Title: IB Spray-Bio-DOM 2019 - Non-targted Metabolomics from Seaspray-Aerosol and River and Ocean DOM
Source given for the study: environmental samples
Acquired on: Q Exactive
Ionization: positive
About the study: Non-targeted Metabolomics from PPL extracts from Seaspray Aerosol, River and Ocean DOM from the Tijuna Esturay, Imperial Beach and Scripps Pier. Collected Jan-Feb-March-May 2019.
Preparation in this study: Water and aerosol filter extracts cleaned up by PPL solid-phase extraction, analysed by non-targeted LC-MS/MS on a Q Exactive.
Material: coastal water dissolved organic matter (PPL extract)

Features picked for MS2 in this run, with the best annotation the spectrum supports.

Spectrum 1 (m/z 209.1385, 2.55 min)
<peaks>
75.0444 : 100% = C3H7O2+
87.0442 : 10% = C4H7O2+
89.0598 : 46% = C4H9O2+
91.0391 : 9% = C3H7O3+
97.0649 : 24% = C6H9O+
99.0806 : 7% = C6H11O+
103.0754 : 10% = C5H11O2+
113.0598 : 12% = C6H9O2+
115.0755 : 43% = C6H11O2+
133.0860 : 60%
</peaks>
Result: The ion is C9H21O5+.

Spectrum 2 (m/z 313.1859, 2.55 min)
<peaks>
83.0494 : 100% = C5H7O+
87.0442 : 17% = C4H7O2+
89.0599 : 94% = C4H9O2+
101.0598 : 65% = C5H9O2+
127.0755 : 59% = C7H11O2+
133.0860 : 33%
145.0861 : 34% = C7H13O3+
151.0967 : 10% = C6H15O4+
207.1228 : 10% = C9H19O5+
222.1056 : 12%
</peaks>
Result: C13H29O8+; most likely C13H28O8 as [M+H]+. No structure assigned.

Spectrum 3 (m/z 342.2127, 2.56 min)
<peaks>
87.0442 : 100% = C4H7O2+
89.0599 : 49% = C4H9O2+
103.0391 : 67% = C4H7O3+
131.0704 : 34% = C6H11O3+
133.0861 : 34%
175.0967 : 11% = C8H15O4+
177.1124 : 18% = C8H17O4+
279.1444 : 15% = C12H23O7+
297.1552 : 62% = C12H25O8+
342.2122 : 11% = precursor
</peaks>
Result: C14H32NO8+; most likely C14H28O8 as [M+NH4]+. No structure assigned.
Chance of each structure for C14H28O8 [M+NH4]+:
CCOC(=O)COCCOCCOCCOCCOCCO, p=0.13
formylmethyl hexaethylene glycol, O=CCOCCOCCOCCOCCOCCOCCO, p=0.09
other, p=0.78

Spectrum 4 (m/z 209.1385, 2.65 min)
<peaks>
89.0598 : 59% = C4H9O2+
103.0754 : 100% = C5H11O2+
121.0859 : 2%
133.0859 : 21%
147.1016 : 6% = C7H15O3+
165.1123 : 2%
209.1397 : 7% = precursor
</peaks>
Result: The ion is C9H21O5+. Likely class: Organooxygen compounds.

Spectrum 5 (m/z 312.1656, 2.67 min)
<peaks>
87.0442 : 100% = C4H7O2+
89.0598 : 50% = C4H9O2+
99.0442 : 30% = C5H7O2+
103.0391 : 77% = C4H7O3+
103.0756 : 12% = C5H11O2+
117.0547 : 14% = C5H9O3+
133.0859 : 16%
163.0967 : 12% = C7H15O4+
177.1122 : 22% = C8H17O4+
231.1228 : 14% = C11H19O5+
</peaks>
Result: The ion is C12H26NO8+. Likely class: Carboxylic acids and derivatives.
